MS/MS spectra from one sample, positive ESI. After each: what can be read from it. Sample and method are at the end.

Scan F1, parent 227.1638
{93.0682, 7%} {99.0427, 7%}[C5H7O2+ loss of C8H16O] {109.1002, 29%}[C8H13+ loss of C5H10O3] {121.0996, 8%} {123.0795, 22%}[C8H11O+ loss of C5H12O2] {125.0955, 20%}[C8H13O+ loss of C5H10O2] {127.1108, 58%}[C8H15O+ loss of C5H8O2] {133.0997, 9%}[C10H13+ loss of C3H10O3] {139.1101, 7%} {149.1329, 15%} {151.1111, 39%}[C10H15O+ loss of C3H8O2] {167.1445, 10%} {169.1225, 8%}[C10H17O2+ loss of C3H6O] {173.1333, 7%} {191.1425, 19%}[C13H19O+ loss of 2 H2O] {209.1533, 100%}[C13H21O2+ loss of H2O] {210.1566, 11%} {227.1631, 48%}[precursor]
Annotation: Ion C13H23O3+, likely [M+H]+ of C13H22O3; structure open. Estimated probability 0.89. RT 166 s.
Chance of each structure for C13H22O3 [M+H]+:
  6,6-dimethyl-2,5,10-undecanetrione, CC(=O)CCCC(C)(C)C(=O)CCC(C)=O 0.19
  not listed 0.81

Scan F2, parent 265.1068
{115.0529, 9%}[C9H7+ loss of C5H10O5] {117.0685, 15%}[C9H9+ loss of C5H8O5] {145.0642, 32%}[C10H9O+ loss of C4H8O4] {147.0404, 5%} {156.0589, 11%} {173.0595, 68%}[C11H9O2+ loss of C3H8O3] {174.0623, 6%} {190.0616, 58%}[C11H10O3+•] {191.0626, 14%} {203.0732, 16%} {205.0853, 100%}[C12H13O3+ loss of C2H4O2] {206.0889, 10%} {209.1168, 13%}[C12H17O3+ loss of C2O2] {217.0854, 48%}[C13H13O3+ loss of CH4O2] {218.0893, 6%} {223.0956, 6%}[C12H15O4+ loss of C2H2O] {235.0976, 12%} {265.1095, 7%}
Annotation: The ion is C14H17O5+. Estimated probability 1.00. RT 174 s.

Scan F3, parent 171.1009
{79.0530, 5%}[C6H7+ loss of C3H8O3] {81.0318, 4%} {81.0694, 6%}[C6H9+ loss of C3H6O3] {83.0145, 3%} {83.0489, 9%}[C5H7O+ loss of C4H8O2] {85.0615, 5%} {91.0544, 4%}[C7H7+ loss of C2H8O3] {97.0273, 9%}[C5H5O2+ loss of C4H10O] {99.0422, 29%} {101.0230, 31%}[C4H5O3+ loss of C5H10] {107.0849, 44%}[C8H11+ loss of CH2O2 + H2O] {108.0870, 6%} {111.0458, 15%} {115.0378, 7%}[C5H7O3+ loss of C4H8] {125.0971, 10%} {135.0796, 8%}[C9H11O+ loss of 2 H2O] {153.0898, 8%}[C9H13O2+ loss of H2O] {171.1012, 100%}[precursor]
Annotation: Ion C9H15O3+, likely [M+H]+ of C9H14O3; structure open. Estimated probability 0.94. RT 233 s.

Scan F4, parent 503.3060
{87.0430, 6%}[C4H7O2+] {89.0587, 75%}[C4H9O2+ from *CCOCCO] {131.0693, 5%}[C6H11O3+] {133.0851, 100%}[C6H13O3+ from *CCOCCOCCO] {134.0892, 5%} {175.0959, 5%}[C8H15O4+] {177.1114, 58%}[C8H17O4+ from *CCOCCOCCOCCO] {178.1142, 4%} {221.1374, 24%}[C10H21O5+ from *CCOCCOCCOCCOCCO] {265.1648, 9%} {283.1753, 3%} {309.1892, 9%} {327.1968, 3%} {353.2196, 3%} {371.2262, 4%} {415.2534, 5%} {459.2798, 9%} {503.3049, 92%}[precursor]
Annotation: Level 2: undecaethylene glycol | C22H46O12 | [M+H]+ | OCCOCCOCCOCCOCCOCCOCCOCCOCCOCCOCCO. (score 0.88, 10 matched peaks). RT 157 s.

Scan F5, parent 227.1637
{81.0697, 7%}[C6H9+ loss of C7H14O3] {99.0819, 10%} {105.0700, 6%}[C8H9+ loss of C5H14O3] {109.1001, 43%}[C8H13+ loss of C5H10O3] {121.1005, 10%}[C9H13+ loss of C4H10O3] {123.0789, 13%} {127.0749, 12%}[C7H11O2+ loss of C6H12O] {127.1105, 86%}[C8H15O+ loss of C5H8O2] {133.0998, 12%}[C10H13+ loss of C3H10O3] {149.1329, 13%} {151.1101, 43%}[C10H15O+ loss of C3H8O2] {167.1410, 6%} {169.1221, 16%}[C10H17O2+ loss of C3H6O] {173.1328, 8%} {191.1425, 29%}[C13H19O+ loss of 2 H2O] {209.1522, 100%}[C13H21O2+ loss of H2O] {210.1589, 12%} {227.1658, 40%}[precursor]
Annotation: Ion C13H23O3+, likely [M+H]+ of C13H22O3; structure open. Estimated probability 0.89. RT 164 s.
Chance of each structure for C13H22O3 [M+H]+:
  6,6-dimethyl-2,5,10-undecanetrione, CC(=O)CCCC(C)(C)C(=O)CCC(C)=O 0.19
  not listed 0.81

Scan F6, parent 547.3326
{87.0436, 7%}[C4H7O2+] {89.0590, 61%}[C4H9O2+] {131.0691, 5%}[C6H11O3+] {133.0851, 83%}[C6H13O3+] {134.0874, 4%} {175.0976, 5%} {177.1114, 51%}[C8H17O4+] {178.1181, 6%} {221.1379, 19%}[C10H21O5+] {265.1625, 12%}[C12H25O6+] {267.1552, 6%} {283.1741, 5%}[C12H27O7+] {307.1507, 4%} {309.1888, 9%}[C14H29O7+] {353.2171, 6%} {459.2790, 4%}[C20H43O11+ loss of C4H8O2] {503.3069, 6%} {547.3327, 100%}[precursor]
Annotation: The ion is C24H51O13+. Likely class: Organooxygen compounds. Estimated probability 0.99. RT 163 s.

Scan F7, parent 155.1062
{79.0540, 2%} {81.0691, 2%} {85.0274, 14%}[C4H5O2+ loss of C5H10] {91.0545, 2%} {93.0687, 9%}[C7H9+ loss of C2H6O2] {95.0849, 55%}[C7H11+ loss of C2H4O2] {96.0877, 3%} {99.0428, 3%}[C5H7O2+ loss of C4H8] {99.0787, 7%} {101.0587, 6%}[C5H9O2+ loss of C4H6] {109.1004, 27%}[C8H13+ loss of CH2O2] {111.0756, 3%} {113.0572, 5%} {113.0942, 2%} {119.0851, 15%}[C9H11+ loss of 2 H2O] {127.1084, 4%} {137.0949, 30%}[C9H13O+ loss of H2O] {155.1059, 100%}[precursor]
Annotation: The ion is C9H15O2+. Likely class: Lactones. Estimated probability 1.00. RT 212 s.

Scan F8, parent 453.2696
{89.0590, 4%}[C4H9O2+] {125.0943, 3%} {133.0853, 5%}[C6H13O3+] {177.1130, 2%} {197.1184, 3%} {215.1270, 100%}[C11H19O4+] {216.1312, 13%} {259.1545, 10%} {303.1789, 8%}[C15H27O6+ loss of C6H14O4] {347.2050, 8%}[C17H31O7+ loss of C4H10O3] {391.2281, 3%} {433.2583, 2%} {435.2569, 34%}[C21H39O9+ loss of H2O] {436.2646, 6%} {451.2628, 15%}
Annotation: Ion C21H41O10+, likely [M+H]+ of C21H40O10; structure open. Estimated probability 0.91. RT 214 s.
Chance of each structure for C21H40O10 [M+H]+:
  O=C(O)CCCCCCCC(=O)OCCOCCOCCOCCOCCOCCO (in silico) 0.20
  not listed 0.80

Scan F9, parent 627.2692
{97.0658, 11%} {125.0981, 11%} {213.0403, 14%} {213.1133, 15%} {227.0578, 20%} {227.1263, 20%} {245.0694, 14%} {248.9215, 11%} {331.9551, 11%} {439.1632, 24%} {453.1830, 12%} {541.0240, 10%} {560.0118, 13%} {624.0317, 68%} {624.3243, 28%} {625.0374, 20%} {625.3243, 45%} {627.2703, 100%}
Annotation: No confident match or formula. RT 295 s.

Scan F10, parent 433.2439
{83.0847, 6%}[C6H11+] {97.0999, 8%}[C7H13+] {107.0864, 4%} {125.0965, 18%}[C8H13O+] {153.0865, 3%} {171.0999, 19%}[C9H15O3+] {189.1122, 6%}[C9H17O4+] {227.1273, 92%}[C12H19O4+] {228.1308, 13%} {241.1427, 4%} {245.1380, 70%}[C12H21O5+ loss of C9H16O4] {246.1417, 10%} {397.2243, 34%} {398.2244, 8%} {415.2318, 100%}[C21H35O8+ loss of H2O] {416.2361, 13%} {417.2400, 6%} {431.2462, 5%}
Annotation: Best ion formula, uncertain: C21H37O9+. RT 252 s.

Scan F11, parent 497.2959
{89.0601, 8%}[C4H9O2+] {125.0947, 4%}[C8H13O+] {133.0850, 10%}[C6H13O3+] {171.1013, 6%}[C9H15O3+] {177.1136, 4%} {197.1180, 7%} {215.1272, 100%}[C11H19O4+] {216.1310, 15%} {217.1312, 4%} {259.1548, 17%} {303.1815, 11%} {347.2059, 7%}[C17H31O7+ loss of C6H14O4] {435.2642, 6%} {479.2843, 30%}[C23H43O10+ loss of H2O] {480.2885, 9%} {495.2491, 6%} {495.2944, 5%} {497.2948, 9%}[precursor]
Annotation: Ion C23H45O11+, likely [M+H]+ of C23H44O11; structure open. Estimated probability 0.94. RT 217 s.
Chance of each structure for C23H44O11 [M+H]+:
  O=C(O)CCCCCCCC(=O)OCCOCCOCCOCCOCCOCCOCCO (in silico) 0.17
  not listed 0.83

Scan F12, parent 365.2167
{97.0994, 2%} {125.0949, 5%}[C8H13O+] {197.1153, 3%} {215.1277, 100%}[C11H19O4+ loss of C6H14O4] {216.1305, 10%} {259.1525, 4%}[C13H23O5+ loss of C4H10O3] {303.1756, 2%} {347.2054, 27%}[C17H31O7+ loss of H2O] {348.2119, 5%}
Annotation: Ion C17H33O8+, likely [M+H]+ of C17H32O8; structure open. Estimated probability 0.99. RT 205 s.
Chance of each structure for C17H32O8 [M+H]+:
  O=C(O)CCCCCCCC(=O)OCCOCCOCCOCCO (in silico) 0.20
  bis[2-(2-hydroxyethoxy)ethyl] nonanedioate, O=C(CCCCCCCC(=O)OCCOCCO)OCCOCCO 0.03
  not listed 0.77

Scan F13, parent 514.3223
{89.0601, 8%}[C4H9O2+] {125.0951, 4%} {133.0827, 5%} {171.1005, 3%} {177.1116, 3%} {215.1270, 100%}[C11H19O4+] {216.1299, 20%} {259.1534, 9%}[C13H23O5+] {303.1820, 13%} {391.2316, 4%} {435.2560, 3%} {479.2862, 48%} {480.2856, 9%} {497.2920, 29%}[C23H45O11+ loss of NH3] {498.3023, 4%} {512.2315, 3%} {512.2963, 3%} {514.3192, 34%}[precursor]
Annotation: Ion C23H48NO11+, likely [M+NH4]+ of C23H44O11; structure open. Estimated probability 0.92. RT 217 s.
Chance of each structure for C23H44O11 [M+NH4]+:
  O=C(O)CCCCCCCC(=O)OCCOCCOCCOCCOCCOCCOCCO (in silico) 0.20
  not listed 0.80

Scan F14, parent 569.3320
{125.0941, 12%} {133.0839, 18%} {171.1011, 9%}[C9H15O3+] {177.0537, 10%}[C10H9O3+] {189.1104, 11%}[C9H17O4+] {215.1276, 100%}[C11H19O4+] {216.1349, 11%} {259.1559, 11%} {303.1775, 8%}[C15H27O6+] {347.2036, 8%}[C17H31O7+] {391.2302, 11%}[C19H35O8+ loss of C11H14O2] {435.2589, 11%}[C21H39O9+ loss of C9H10O] {549.3039, 11%} {566.2997, 17%} {566.3763, 9%} {566.8026, 15%} {567.3117, 37%} {567.3627, 13%}
Annotation: The ion is C30H49O10+. Estimated probability 0.93. RT 275 s.

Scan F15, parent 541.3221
{89.0590, 8%}[C4H9O2+] {133.0852, 5%}[C6H13O3+] {177.1116, 3%} {197.1182, 5%} {215.1276, 100%}[C11H19O4+] {216.1314, 6%} {259.1520, 17%}[C13H23O5+] {260.1609, 3%} {303.1800, 11%}[C15H27O6+] {347.1948, 6%} {391.2323, 8%}[C19H35O8+ loss of C6H14O4] {479.2829, 5%}[C23H43O10+ loss of C2H6O2] {523.3105, 30%}[C25H47O11+ loss of H2O] {524.3140, 13%} {538.3015, 3%} {539.2327, 2%} {539.2559, 2%} {539.3147, 4%}
Annotation: Ion C25H49O12+, likely [M+H]+ of C25H48O12; structure open. Estimated probability 0.94. RT 220 s.
Chance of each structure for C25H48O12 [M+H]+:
  O=C(O)CCCCCCCC(=O)OCCOCCOCCOCCOCCOCCOCCOCCO (in silico) 0.19
  not listed 0.81

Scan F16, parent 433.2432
{83.0850, 4%} {97.1014, 12%}[C7H13+] {125.0956, 31%}[C8H13O+] {135.0817, 3%} {153.0903, 4%}[C9H13O2+] {171.1008, 25%}[C9H15O3+] {172.1068, 4%} {189.1120, 11%}[C9H17O4+] {227.1265, 100%}[C12H19O4+] {228.1308, 11%} {229.1371, 3%} {245.1376, 64%}[C12H21O5+ loss of C9H16O4] {246.1428, 7%} {397.2225, 24%} {398.2222, 6%} {415.2318, 85%}[C21H35O8+ loss of H2O] {416.2360, 17%} {417.2397, 3%}
Annotation: Best ion formula, uncertain: C21H37O9+. RT 251 s.

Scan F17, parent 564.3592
{87.0434, 2%}[C4H7O2+] {89.0589, 20%}[C4H9O2+] {133.0852, 26%}[C6H13O3+] {134.0886, 3%} {175.0969, 2%} {177.1116, 13%}[C8H17O4+] {221.1378, 6%}[C10H21O5+] {265.1635, 3%}[C12H25O6+] {267.1506, 3%} {309.1905, 3%}[C14H29O7+] {323.1433, 2%} {503.3006, 2%} {547.3321, 79%}[C24H51O13+ loss of NH3] {548.3351, 18%} {549.3364, 4%} {564.3592, 100%}[precursor]
Annotation: Tentative: dodecaethylene glycol (C24H50O13, [M+NH4]+), OCCOCCOCCOCCOCCOCCOCCOCCOCCOCCOCCOCCO, or a close isomer. Belongs to Organic oxygen compounds / Organooxygen compounds. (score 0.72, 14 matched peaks). RT 163 s.

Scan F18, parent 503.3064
{87.0433, 4%}[C4H7O2+] {89.0589, 78%}[C4H9O2+ from *CCOCCO] {131.0699, 5%}[C6H11O3+] {133.0852, 100%}[C6H13O3+ from *CCOCCOCCO] {134.0895, 5%} {175.0985, 3%} {177.1118, 64%}[C8H17O4+ from *CCOCCOCCOCCO] {178.1141, 6%} {221.1377, 21%}[C10H21O5+ from *CCOCCOCCOCCOCCO] {265.1650, 11%} {283.1782, 3%} {309.1904, 9%} {353.2210, 4%} {397.2430, 3%} {415.2541, 5%} {459.2827, 7%} {460.2826, 3%} {503.3059, 98%}[precursor]
Annotation: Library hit: undecaethylene glycol; C22H46O12; [M+H]+; OCCOCCOCCOCCOCCOCCOCCOCCOCCOCCOCCO. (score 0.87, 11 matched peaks). RT 157 s.

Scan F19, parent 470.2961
{89.0612, 4%} {125.0951, 4%}[C8H13O+] {197.1171, 6%}[C11H17O3+] {215.1271, 100%}[C11H19O4+] {216.1296, 15%} {259.1538, 8%} {303.1800, 10%} {347.2063, 4%} {391.2297, 2%} {435.2581, 32%}[C21H39O9+ loss of H2O + NH3] {436.2642, 7%} {453.2676, 22%}[C21H41O10+ loss of NH3] {454.2722, 5%} {467.2571, 6%} {468.2584, 3%} {470.2929, 19%}[precursor]
Annotation: Ion C21H44NO10+, likely [M+NH4]+ of C21H40O10; structure open. Estimated probability 0.96. RT 213 s.
Chance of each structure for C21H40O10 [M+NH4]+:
  O=C(O)CCCCCCCC(=O)OCCOCCOCCOCCOCCOCCO (in silico) 0.17
  not listed 0.83

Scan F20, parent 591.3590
{87.0435, 5%}[C4H7O2+] {89.0588, 51%}[C4H9O2+] {131.0685, 4%} {133.0848, 61%}[C6H13O3+] {134.0881, 4%} {175.0963, 6%}[C8H15O4+] {177.1112, 49%}[C8H17O4+] {221.1370, 17%}[C10H21O5+] {265.1649, 10%} {267.1550, 5%} {309.1913, 10%} {353.2150, 6%} {397.2433, 8%} {441.2665, 5%} {459.2755, 4%} {503.3012, 4%} {547.3306, 7%} {591.3577, 100%}[precursor]
Annotation: Level 3: C26H54O14 | [M+H]+ | HO-PEG13-OH or isomer | OCCOCCOCCOCCOCCOCCOCCOCCOCCOCCOCCOCCOCCO. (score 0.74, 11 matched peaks). RT 167 s.
